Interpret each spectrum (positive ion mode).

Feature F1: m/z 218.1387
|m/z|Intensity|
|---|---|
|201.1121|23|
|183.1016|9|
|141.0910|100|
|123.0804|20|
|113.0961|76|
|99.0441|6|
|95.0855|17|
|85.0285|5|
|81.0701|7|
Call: The ion is C10H20NO4+. Confidence 1.00. Observed at 368 s.
Fragment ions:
81.0701 C6H9+
85.0285 C4H5O2+
95.0855 C7H11+
99.0441 C5H7O2+
113.0961 C7H13O+
141.0910 C8H13O2+ loss of C2H7NO2
183.1016 C10H15O3+ loss of H2O + NH3
201.1121 C10H17O4+ loss of NH3

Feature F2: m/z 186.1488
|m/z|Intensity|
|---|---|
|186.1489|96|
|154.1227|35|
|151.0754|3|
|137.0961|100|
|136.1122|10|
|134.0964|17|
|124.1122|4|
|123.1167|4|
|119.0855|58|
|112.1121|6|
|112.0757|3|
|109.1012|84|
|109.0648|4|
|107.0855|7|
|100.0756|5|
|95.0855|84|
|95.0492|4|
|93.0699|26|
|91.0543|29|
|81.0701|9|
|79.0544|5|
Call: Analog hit: gabapentin | NCC1(CC(=O)O)CCCCC1 | [M+H]+ | delta +14.0157 | +CH2. That gives C10H19NO2 ([M+H]+). The link is tentative. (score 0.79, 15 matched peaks). Observed at 356 s.
Fragment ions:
79.0544 C6H7+
81.0701 C6H9+
91.0543 C7H7+ loss of C3H13NO2
93.0699 C7H9+ loss of C3H11NO2
95.0855 C7H11+ loss of C3H9NO2
107.0855 C8H11+ loss of C2H9NO2
109.1012 C8H13+ loss of C2H7NO2
112.1121 C7H14N+ loss of C3H6O2
119.0855 C9H11+ loss of CH9NO2
123.1167 C9H15+ loss of CH5NO2
124.1122 C8H14N+ loss of C2H6O2
136.1122 C9H14N+ loss of CH6O2
137.0961 C9H13O+ loss of CH7NO
154.1227 C9H16NO+ loss of CH4O
186.1489 C10H20NO2+ precursor

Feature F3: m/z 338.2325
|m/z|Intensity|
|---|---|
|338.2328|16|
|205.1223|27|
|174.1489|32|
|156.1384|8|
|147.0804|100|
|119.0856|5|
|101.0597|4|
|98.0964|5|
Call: The ion is C19H32NO4+. Likely class: Benzene and substituted derivatives. Confidence 0.98. Observed at 376 s.
Fragment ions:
98.0964 C6H12N+
119.0856 C9H11+
147.0804 C10H11O+
156.1384 C9H18NO+
174.1489 C9H20NO2+
205.1223 C13H17O2+
338.2328 C19H32NO4+ precursor

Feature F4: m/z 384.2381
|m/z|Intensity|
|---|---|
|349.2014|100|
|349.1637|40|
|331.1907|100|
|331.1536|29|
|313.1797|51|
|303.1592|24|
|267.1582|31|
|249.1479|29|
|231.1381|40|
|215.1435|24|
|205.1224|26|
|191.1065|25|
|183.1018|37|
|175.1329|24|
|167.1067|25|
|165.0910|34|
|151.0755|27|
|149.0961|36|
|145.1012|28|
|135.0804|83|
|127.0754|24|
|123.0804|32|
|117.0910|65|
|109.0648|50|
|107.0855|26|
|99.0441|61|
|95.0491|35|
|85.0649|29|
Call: Likely formula C20H30O6 ([M+NH4]+, ion C20H34NO6+). Confidence 0.92. Observed at 374 s.
Fragment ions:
85.0649 C5H9O+
95.0491 C6H7O+
99.0441 C5H7O2+
107.0855 C8H11+
109.0648 C7H9O+
117.0910 C6H13O2+
127.0754 C7H11O2+
135.0804 C9H11O+
145.1012 C11H13+
149.0961 C10H13O+
151.0755 C9H11O2+
165.0910 C10H13O2+
167.1067 C10H15O2+
175.1329 C9H19O3+
183.1018 C10H15O3+
191.1065 C12H15O2+
205.1224 C13H17O2+
249.1479 C15H21O3+
267.1582 C15H23O4+
303.1592 C18H23O4+ loss of C2H11NO2
313.1797 C20H25O3+ loss of H9NO3
331.1907 C20H27O4+ loss of 2 H2O + NH3
349.2014 C20H29O5+ loss of H2O + NH3

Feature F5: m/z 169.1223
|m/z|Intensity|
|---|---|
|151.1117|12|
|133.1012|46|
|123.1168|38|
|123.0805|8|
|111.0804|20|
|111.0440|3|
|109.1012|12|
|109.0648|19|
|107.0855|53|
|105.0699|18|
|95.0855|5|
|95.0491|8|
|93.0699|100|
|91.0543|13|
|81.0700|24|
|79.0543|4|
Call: The ion is C10H17O2+. Confidence 1.00. Observed at 367 s.
Fragment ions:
81.0700 C6H9+ loss of C4H8O2
91.0543 C7H7+ loss of C3H10O2
93.0699 C7H9+ loss of C3H8O2
95.0491 C6H7O+ loss of C4H10O
95.0855 C7H11+ loss of C3H6O2
105.0699 C8H9+ loss of C2H8O2
107.0855 C8H11+ loss of C2H6O2
109.0648 C7H9O+ loss of C3H8O
109.1012 C8H13+ loss of C2H4O2
111.0804 C7H11O+ loss of C3H6O
123.1168 C9H15+ loss of CH2O2
151.1117 C10H15O+ loss of H2O

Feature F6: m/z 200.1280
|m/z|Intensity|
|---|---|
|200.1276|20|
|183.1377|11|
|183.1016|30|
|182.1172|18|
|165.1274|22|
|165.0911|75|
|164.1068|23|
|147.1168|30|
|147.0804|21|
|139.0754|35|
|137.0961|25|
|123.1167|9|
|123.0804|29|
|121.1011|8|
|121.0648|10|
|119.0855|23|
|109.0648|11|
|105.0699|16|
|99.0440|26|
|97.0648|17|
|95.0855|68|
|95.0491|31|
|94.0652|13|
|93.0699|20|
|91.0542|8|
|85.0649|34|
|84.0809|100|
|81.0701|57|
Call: The ion is C10H18NO3+. Confidence 0.96. Observed at 379 s.
Fragment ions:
81.0701 C6H9+
84.0809 C5H10N+
85.0649 C5H9O+
91.0542 C7H7+
93.0699 C7H9+
94.0652 C6H8N+
95.0491 C6H7O+
95.0855 C7H11+
97.0648 C6H9O+
99.0440 C5H7O2+
105.0699 C8H9+ loss of C2H9NO3
109.0648 C7H9O+ loss of C3H9NO2
119.0855 C9H11+ loss of CH7NO3
121.0648 C8H9O+ loss of C2H9NO2
123.1167 C9H15+ loss of CH3NO3
137.0961 C9H13O+ loss of CH5NO2
139.0754 C8H11O2+ loss of C2H7NO
147.0804 C10H11O+ loss of 2 H2O + NH3
164.1068 C10H14NO+ loss of 2 H2O
165.0911 C10H13O2+ loss of H2O + NH3
182.1172 C10H16NO2+ loss of H2O
183.1016 C10H15O3+ loss of NH3
200.1276 C10H18NO3+ precursor

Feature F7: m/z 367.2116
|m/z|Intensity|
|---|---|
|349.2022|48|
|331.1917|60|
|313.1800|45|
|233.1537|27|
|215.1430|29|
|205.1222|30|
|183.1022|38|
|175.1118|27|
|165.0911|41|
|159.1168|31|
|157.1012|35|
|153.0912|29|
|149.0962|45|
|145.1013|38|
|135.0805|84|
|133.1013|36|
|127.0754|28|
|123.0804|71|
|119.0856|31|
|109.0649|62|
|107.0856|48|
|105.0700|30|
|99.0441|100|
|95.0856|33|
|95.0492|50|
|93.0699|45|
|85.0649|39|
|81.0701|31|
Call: The ion is C20H31O6+. Confidence 0.97. Observed at 373 s.
Fragment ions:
81.0701 C6H9+
85.0649 C5H9O+
93.0699 C7H9+
95.0492 C6H7O+
95.0856 C7H11+
99.0441 C5H7O2+
105.0700 C8H9+
107.0856 C8H11+
109.0649 C7H9O+
119.0856 C9H11+
127.0754 C7H11O2+
135.0805 C9H11O+
145.1013 C11H13+
149.0962 C10H13O+
153.0912 C9H13O2+
157.1012 C12H13+
159.1168 C12H15+
165.0911 C10H13O2+
175.1118 C12H15O+
183.1022 C10H15O3+
205.1222 C13H17O2+
215.1430 C15H19O+
233.1537 C15H21O2+
313.1800 C20H25O3+ loss of 3 H2O

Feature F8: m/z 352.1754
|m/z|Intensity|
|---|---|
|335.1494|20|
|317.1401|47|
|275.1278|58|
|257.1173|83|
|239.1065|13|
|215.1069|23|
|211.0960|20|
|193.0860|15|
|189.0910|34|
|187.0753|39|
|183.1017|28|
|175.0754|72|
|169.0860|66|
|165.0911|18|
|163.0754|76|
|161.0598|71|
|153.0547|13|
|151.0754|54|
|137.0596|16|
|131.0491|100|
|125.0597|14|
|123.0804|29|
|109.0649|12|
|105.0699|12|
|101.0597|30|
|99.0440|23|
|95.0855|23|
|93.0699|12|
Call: The ion is C18H26NO6+. Confidence 1.00. Observed at 358 s.
Fragment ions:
93.0699 C7H9+
95.0855 C7H11+
99.0440 C5H7O2+
101.0597 C5H9O2+
105.0699 C8H9+
109.0649 C7H9O+
125.0597 C7H9O2+
131.0491 C9H7O+
137.0596 C8H9O2+
151.0754 C9H11O2+
153.0547 C8H9O3+
161.0598 C10H9O2+
163.0754 C10H11O2+
165.0911 C10H13O2+
169.0860 C9H13O3+
175.0754 C11H11O2+
183.1017 C10H15O3+
187.0753 C12H11O2+
189.0910 C12H13O2+
193.0860 C11H13O3+
211.0960 C11H15O4+
215.1069 C14H15O2+
239.1065 C16H15O2+
257.1173 C16H17O3+ loss of C2H9NO3
275.1278 C16H19O4+ loss of C2H7NO2
335.1494 C18H23O6+ loss of NH3

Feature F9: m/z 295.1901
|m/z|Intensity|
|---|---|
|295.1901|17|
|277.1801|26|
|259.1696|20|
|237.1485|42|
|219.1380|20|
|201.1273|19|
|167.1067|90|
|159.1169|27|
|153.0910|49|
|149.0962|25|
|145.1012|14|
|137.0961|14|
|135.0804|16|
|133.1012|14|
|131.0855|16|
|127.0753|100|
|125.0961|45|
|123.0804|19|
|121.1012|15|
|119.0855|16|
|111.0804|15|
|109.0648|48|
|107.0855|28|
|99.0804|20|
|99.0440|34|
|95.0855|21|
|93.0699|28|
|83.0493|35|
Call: Likely formula C17H26O4 ([M+H]+, ion C17H27O4+). Confidence 0.83. Observed at 372 s.
Fragment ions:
83.0493 C5H7O+
93.0699 C7H9+
95.0855 C7H11+
99.0440 C5H7O2+
99.0804 C6H11O+
107.0855 C8H11+
109.0648 C7H9O+
111.0804 C7H11O+
119.0855 C9H11+
125.0961 C8H13O+
127.0753 C7H11O2+
131.0855 C10H11+
135.0804 C9H11O+
137.0961 C9H13O+
145.1012 C11H13+
149.0962 C10H13O+
153.0910 C9H13O2+
159.1169 C12H15+
167.1067 C10H15O2+
201.1273 C14H17O+ loss of C3H10O3
219.1380 C14H19O2+ loss of C3H8O2
237.1485 C14H21O3+ loss of C3H6O
259.1696 C17H23O2+ loss of 2 H2O
277.1801 C17H25O3+ loss of H2O
295.1901 C17H27O4+ precursor

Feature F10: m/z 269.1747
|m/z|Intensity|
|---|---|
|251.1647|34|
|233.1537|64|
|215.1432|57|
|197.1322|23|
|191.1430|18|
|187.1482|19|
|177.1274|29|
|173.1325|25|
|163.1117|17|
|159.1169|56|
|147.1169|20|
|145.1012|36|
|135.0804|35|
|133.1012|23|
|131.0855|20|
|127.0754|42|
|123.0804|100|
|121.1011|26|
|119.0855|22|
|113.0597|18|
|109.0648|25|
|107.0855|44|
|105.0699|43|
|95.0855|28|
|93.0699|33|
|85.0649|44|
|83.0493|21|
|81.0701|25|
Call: The ion is C15H25O4+. Confidence 0.99. Observed at 369 s.
Fragment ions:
81.0701 C6H9+
83.0493 C5H7O+
85.0649 C5H9O+
93.0699 C7H9+
95.0855 C7H11+
105.0699 C8H9+
107.0855 C8H11+
109.0648 C7H9O+
113.0597 C6H9O2+
119.0855 C9H11+
127.0754 C7H11O2+
131.0855 C10H11+
135.0804 C9H11O+
145.1012 C11H13+
147.1169 C11H15+
159.1169 C12H15+
163.1117 C11H15O+
173.1325 C13H17+ loss of C2H8O4
177.1274 C12H17O+ loss of C3H8O3
187.1482 C14H19+ loss of CH6O4
191.1430 C13H19O+ loss of C2H6O3
197.1322 C15H17+ loss of H8O4
215.1432 C15H19O+ loss of 3 H2O
233.1537 C15H21O2+ loss of 2 H2O
251.1647 C15H23O3+ loss of H2O

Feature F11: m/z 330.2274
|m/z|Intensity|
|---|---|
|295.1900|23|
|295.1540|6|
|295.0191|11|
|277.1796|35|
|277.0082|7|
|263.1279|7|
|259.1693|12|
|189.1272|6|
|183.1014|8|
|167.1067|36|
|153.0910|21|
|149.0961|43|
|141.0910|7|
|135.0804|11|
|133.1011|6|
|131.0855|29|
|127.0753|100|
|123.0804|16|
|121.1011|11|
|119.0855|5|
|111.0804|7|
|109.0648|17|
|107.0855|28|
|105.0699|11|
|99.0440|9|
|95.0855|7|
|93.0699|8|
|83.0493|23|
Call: Likely formula C17H28O5 ([M+NH4]+, ion C17H32NO5+). Confidence 0.94. Observed at 363 s.
Fragment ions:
83.0493 C5H7O+
93.0699 C7H9+
95.0855 C7H11+
99.0440 C5H7O2+
105.0699 C8H9+
107.0855 C8H11+
109.0648 C7H9O+
111.0804 C7H11O+
119.0855 C9H11+
127.0753 C7H11O2+
131.0855 C10H11+
135.0804 C9H11O+
141.0910 C8H13O2+
149.0961 C10H13O+
153.0910 C9H13O2+
167.1067 C10H15O2+
183.1014 C10H15O3+
259.1693 C17H23O2+ loss of H9NO3
277.1796 C17H25O3+ loss of 2 H2O + NH3
295.1900 C17H27O4+ loss of H2O + NH3

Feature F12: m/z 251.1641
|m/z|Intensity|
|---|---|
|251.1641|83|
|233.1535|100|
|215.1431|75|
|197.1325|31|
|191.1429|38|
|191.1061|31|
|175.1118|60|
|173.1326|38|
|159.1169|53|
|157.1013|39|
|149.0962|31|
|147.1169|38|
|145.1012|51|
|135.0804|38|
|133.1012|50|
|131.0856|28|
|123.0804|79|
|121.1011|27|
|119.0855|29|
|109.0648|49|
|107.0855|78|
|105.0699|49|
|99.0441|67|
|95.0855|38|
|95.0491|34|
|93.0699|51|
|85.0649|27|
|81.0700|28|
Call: Likely formula C15H22O3 ([M+H]+, ion C15H23O3+). Confidence 0.90. Observed at 364 s.
Fragment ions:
81.0700 C6H9+
85.0649 C5H9O+
93.0699 C7H9+
95.0491 C6H7O+
95.0855 C7H11+
99.0441 C5H7O2+
105.0699 C8H9+
107.0855 C8H11+
109.0648 C7H9O+
119.0855 C9H11+
131.0856 C10H11+
135.0804 C9H11O+
145.1012 C11H13+
147.1169 C11H15+
149.0962 C10H13O+
157.1013 C12H13+ loss of C3H10O3
159.1169 C12H15+ loss of C3H8O3
173.1326 C13H17+ loss of C2H6O3
175.1118 C12H15O+ loss of C3H8O2
191.1061 C12H15O2+ loss of C3H8O
191.1429 C13H19O+ loss of C2H4O2
197.1325 C15H17+ loss of 3 H2O
215.1431 C15H19O+ loss of 2 H2O
233.1535 C15H21O2+ loss of H2O
251.1641 C15H23O3+ precursor

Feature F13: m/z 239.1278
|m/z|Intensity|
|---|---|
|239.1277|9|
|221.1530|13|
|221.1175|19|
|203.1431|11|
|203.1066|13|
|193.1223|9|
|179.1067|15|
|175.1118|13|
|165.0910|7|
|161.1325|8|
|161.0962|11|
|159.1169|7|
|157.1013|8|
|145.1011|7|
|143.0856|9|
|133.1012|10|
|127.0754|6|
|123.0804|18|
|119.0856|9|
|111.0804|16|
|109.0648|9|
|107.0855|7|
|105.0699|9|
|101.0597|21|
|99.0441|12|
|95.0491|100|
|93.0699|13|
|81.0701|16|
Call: The ion is C13H19O4+. Confidence 1.00. Observed at 357 s.
Fragment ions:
81.0701 C6H9+
93.0699 C7H9+
95.0491 C6H7O+
99.0441 C5H7O2+
101.0597 C5H9O2+
105.0699 C8H9+
107.0855 C8H11+
109.0648 C7H9O+
111.0804 C7H11O+
119.0856 C9H11+
127.0754 C7H11O2+
143.0856 C11H11+ loss of C2H8O4
145.1011 C11H13+ loss of C2H6O4
157.1013 C12H13+ loss of CH6O4
159.1169 C12H15+ loss of CH4O4
161.0962 C11H13O+ loss of C2H6O3
161.1325 C12H17+ loss of CH2O4
165.0910 C10H13O2+ loss of C3H6O2
175.1118 C12H15O+ loss of CH2O2 + H2O
179.1067 C11H15O2+ loss of C2H4O2
193.1223 C12H17O2+ loss of CH2O2
203.1066 C13H15O2+ loss of 2 H2O
221.1175 C13H17O3+ loss of H2O
239.1277 C13H19O4+ precursor

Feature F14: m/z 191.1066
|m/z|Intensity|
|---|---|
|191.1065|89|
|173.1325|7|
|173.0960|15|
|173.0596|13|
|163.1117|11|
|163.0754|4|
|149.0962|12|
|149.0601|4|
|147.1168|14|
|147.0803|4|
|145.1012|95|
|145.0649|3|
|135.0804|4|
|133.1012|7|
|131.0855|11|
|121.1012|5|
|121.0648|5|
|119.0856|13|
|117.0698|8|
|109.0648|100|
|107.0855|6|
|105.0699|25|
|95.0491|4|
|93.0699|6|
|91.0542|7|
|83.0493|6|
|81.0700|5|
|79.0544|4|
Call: The ion is C12H15O2+. Confidence 1.00. Co-elutes with F12, which gives this ion as a fragment: possibly formed in the source. Observed at 367 s.
Fragment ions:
81.0700 C6H9+
83.0493 C5H7O+
91.0542 C7H7+
93.0699 C7H9+ loss of C5H6O2
95.0491 C6H7O+ loss of C6H8O
105.0699 C8H9+ loss of C4H6O2
107.0855 C8H11+ loss of C4H4O2
109.0648 C7H9O+ loss of C5H6O
117.0698 C9H9+ loss of C3H6O2
119.0856 C9H11+ loss of C3H4O2
121.0648 C8H9O+ loss of C4H6O
131.0855 C10H11+ loss of C2H4O2
135.0804 C9H11O+ loss of C3H4O
145.1012 C11H13+ loss of CH2O2
147.1168 C11H15+ loss of CO2
149.0601 C9H9O2+ loss of C3H6
149.0962 C10H13O+ loss of C2H2O
163.1117 C11H15O+ loss of CO
173.0960 C12H13O+ loss of H2O
191.1065 C12H15O2+ precursor

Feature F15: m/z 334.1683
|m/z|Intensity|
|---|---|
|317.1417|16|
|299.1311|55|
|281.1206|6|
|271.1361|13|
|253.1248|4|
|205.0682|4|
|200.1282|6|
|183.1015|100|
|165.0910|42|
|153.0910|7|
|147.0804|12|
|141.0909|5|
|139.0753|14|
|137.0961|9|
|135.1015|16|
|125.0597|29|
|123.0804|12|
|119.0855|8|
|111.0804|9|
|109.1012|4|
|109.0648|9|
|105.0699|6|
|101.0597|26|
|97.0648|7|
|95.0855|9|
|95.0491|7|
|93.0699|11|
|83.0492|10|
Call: Likely formula C15H24O5S ([M+NH4]+, ion C15H28NO5S+). Confidence 0.98. Observed at 360 s.
Fragment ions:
83.0492 C5H7O+
93.0699 C7H9+
95.0491 C6H7O+
95.0855 C7H11+
97.0648 C6H9O+
101.0597 C5H9O2+
105.0699 C8H9+
109.0648 C7H9O+
109.1012 C8H13+
111.0804 C7H11O+
119.0855 C9H11+
125.0597 C7H9O2+
135.1015 C6H15O3+
137.0961 C9H13O+
139.0753 C8H11O2+
141.0909 C8H13O2+
147.0804 C10H11O+
153.0910 C9H13O2+
165.0910 C10H13O2+
183.1015 C10H15O3+
200.1282 C10H18NO3+
253.1248 C14H21O2S+ loss of CH7NO3
271.1361 C14H23O3S+ loss of CH5NO2
281.1206 C15H21O3S+ loss of 2 H2O + NH3
299.1311 C15H23O4S+ loss of H2O + NH3
317.1417 C15H25O5S+ loss of NH3

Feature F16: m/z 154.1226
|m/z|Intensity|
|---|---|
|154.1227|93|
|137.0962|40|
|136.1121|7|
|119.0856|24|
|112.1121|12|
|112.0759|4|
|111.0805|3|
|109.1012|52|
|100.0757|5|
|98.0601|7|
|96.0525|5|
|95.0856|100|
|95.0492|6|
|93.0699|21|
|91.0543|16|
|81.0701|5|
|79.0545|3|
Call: The ion is C9H16NO+. Confidence 1.00. Observed at 353 s.
Fragment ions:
81.0701 C6H9+ loss of C3H7NO
91.0543 C7H7+ loss of C2H9NO
93.0699 C7H9+ loss of C2H7NO
95.0492 C6H7O+ loss of C3H9N
95.0856 C7H11+ loss of C2H5NO
98.0601 C5H8NO+ loss of C4H8
100.0757 C5H10NO+ loss of C4H6
109.1012 C8H13+ loss of CH3NO
112.1121 C7H14N+ loss of C2H2O
119.0856 C9H11+ loss of H2O + NH3
136.1121 C9H14N+ loss of H2O
137.0962 C9H13O+ loss of NH3
154.1227 C9H16NO+ precursor

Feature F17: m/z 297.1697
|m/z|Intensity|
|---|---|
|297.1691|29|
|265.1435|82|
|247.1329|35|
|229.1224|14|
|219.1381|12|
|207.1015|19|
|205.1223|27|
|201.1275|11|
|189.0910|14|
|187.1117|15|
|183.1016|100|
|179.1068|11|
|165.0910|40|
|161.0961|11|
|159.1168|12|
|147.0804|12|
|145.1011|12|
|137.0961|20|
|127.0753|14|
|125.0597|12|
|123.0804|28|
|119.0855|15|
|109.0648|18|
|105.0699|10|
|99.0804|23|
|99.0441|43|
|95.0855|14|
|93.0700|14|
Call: The ion is C16H25O5+. Confidence 0.99. Observed at 359 s.
Fragment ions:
93.0700 C7H9+
95.0855 C7H11+
99.0441 C5H7O2+
99.0804 C6H11O+
105.0699 C8H9+
109.0648 C7H9O+
119.0855 C9H11+
125.0597 C7H9O2+
127.0753 C7H11O2+
137.0961 C9H13O+
145.1011 C11H13+
147.0804 C10H11O+
159.1168 C12H15+
161.0961 C11H13O+
165.0910 C10H13O2+
179.1068 C11H15O2+
183.1016 C10H15O3+
187.1117 C13H15O+
201.1275 C14H17O+ loss of C2H8O4
205.1223 C13H17O2+ loss of C3H8O3
207.1015 C12H15O3+ loss of C4H10O2
219.1381 C14H19O2+ loss of C2H6O3
229.1224 C15H17O2+ loss of CH8O3
247.1329 C15H19O3+ loss of CH6O2
265.1435 C15H21O4+ loss of CH4O
297.1691 C16H25O5+ precursor

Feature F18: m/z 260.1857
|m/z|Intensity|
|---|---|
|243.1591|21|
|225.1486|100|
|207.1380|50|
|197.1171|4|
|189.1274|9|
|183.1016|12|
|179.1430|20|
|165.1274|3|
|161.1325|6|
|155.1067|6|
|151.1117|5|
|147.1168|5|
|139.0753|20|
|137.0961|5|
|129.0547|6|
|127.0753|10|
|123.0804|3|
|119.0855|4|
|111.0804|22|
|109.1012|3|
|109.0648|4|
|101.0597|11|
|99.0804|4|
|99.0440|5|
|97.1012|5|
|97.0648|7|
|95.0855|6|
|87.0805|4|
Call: Likely formula C13H22O4 ([M+NH4]+, ion C13H26NO4+). Confidence 0.99. Observed at 373 s.
Fragment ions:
87.0805 C5H11O+
95.0855 C7H11+
97.0648 C6H9O+
97.1012 C7H13+
99.0440 C5H7O2+
101.0597 C5H9O2+
109.0648 C7H9O+
111.0804 C7H11O+
119.0855 C9H11+
127.0753 C7H11O2+
129.0547 C6H9O3+
137.0961 C9H13O+
139.0753 C8H11O2+
147.1168 C11H15+
151.1117 C10H15O+
155.1067 C9H15O2+
161.1325 C12H17+ loss of CH9NO4
179.1430 C12H19O+ loss of CH7NO3
183.1016 C10H15O3+ loss of C3H11NO
189.1274 C13H17O+ loss of H9NO3
207.1380 C13H19O2+ loss of 2 H2O + NH3
225.1486 C13H21O3+ loss of H2O + NH3
243.1591 C13H23O4+ loss of NH3

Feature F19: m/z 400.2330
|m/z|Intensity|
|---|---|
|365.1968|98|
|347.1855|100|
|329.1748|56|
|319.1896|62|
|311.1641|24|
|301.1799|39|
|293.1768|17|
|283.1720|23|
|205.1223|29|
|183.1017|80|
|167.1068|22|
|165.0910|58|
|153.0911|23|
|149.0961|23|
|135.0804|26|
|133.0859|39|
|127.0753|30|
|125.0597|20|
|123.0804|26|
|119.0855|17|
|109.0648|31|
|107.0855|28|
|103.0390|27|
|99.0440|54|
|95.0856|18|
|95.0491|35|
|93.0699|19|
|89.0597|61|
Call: Likely formula C20H30O7 ([M+NH4]+, ion C20H34NO7+). Confidence 0.97. Observed at 363 s.
Fragment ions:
89.0597 C4H9O2+
93.0699 C7H9+
95.0491 C6H7O+
95.0856 C7H11+
99.0440 C5H7O2+
103.0390 C4H7O3+
107.0855 C8H11+
109.0648 C7H9O+
119.0855 C9H11+
125.0597 C7H9O2+
127.0753 C7H11O2+
135.0804 C9H11O+
149.0961 C10H13O+
153.0911 C9H13O2+
165.0910 C10H13O2+
167.1068 C10H15O2+
183.1017 C10H15O3+
205.1223 C13H17O2+
301.1799 C19H25O3+ loss of CH9NO4
311.1641 C20H23O3+ loss of H11NO4
319.1896 C19H27O4+ loss of CH7NO3
329.1748 C20H25O4+ loss of H9NO3
347.1855 C20H27O5+ loss of 2 H2O + NH3
365.1968 C20H29O6+ loss of H2O + NH3

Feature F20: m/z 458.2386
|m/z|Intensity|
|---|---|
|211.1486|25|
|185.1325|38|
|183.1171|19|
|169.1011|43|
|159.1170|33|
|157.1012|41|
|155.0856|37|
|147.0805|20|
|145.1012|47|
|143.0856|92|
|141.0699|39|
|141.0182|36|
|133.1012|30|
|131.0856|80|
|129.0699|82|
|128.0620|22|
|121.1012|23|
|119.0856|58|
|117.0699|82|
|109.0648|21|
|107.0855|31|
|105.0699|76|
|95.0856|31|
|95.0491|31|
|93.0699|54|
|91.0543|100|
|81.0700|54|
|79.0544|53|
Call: Tentative composition C22H36NO9+. Confidence 0.81. Observed at 379 s.
Fragment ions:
79.0544 C6H7+
81.0700 C6H9+
91.0543 C7H7+
93.0699 C7H9+
95.0491 C6H7O+
95.0856 C7H11+
105.0699 C8H9+
107.0855 C8H11+
109.0648 C7H9O+
117.0699 C9H9+
119.0856 C9H11+
128.0620 C10H8+•
129.0699 C10H9+
131.0856 C10H11+
141.0182 C6H5O4+
141.0699 C11H9+
143.0856 C11H11+
145.1012 C11H13+
147.0805 C10H11O+
155.0856 C12H11+
157.1012 C12H13+
159.1170 C12H15+
169.1011 C13H13+
183.1171 C14H15+
185.1325 C14H17+
211.1486 C16H19+

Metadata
Source given for the study: environmental samples
Instrument: Q Exactive
Preparation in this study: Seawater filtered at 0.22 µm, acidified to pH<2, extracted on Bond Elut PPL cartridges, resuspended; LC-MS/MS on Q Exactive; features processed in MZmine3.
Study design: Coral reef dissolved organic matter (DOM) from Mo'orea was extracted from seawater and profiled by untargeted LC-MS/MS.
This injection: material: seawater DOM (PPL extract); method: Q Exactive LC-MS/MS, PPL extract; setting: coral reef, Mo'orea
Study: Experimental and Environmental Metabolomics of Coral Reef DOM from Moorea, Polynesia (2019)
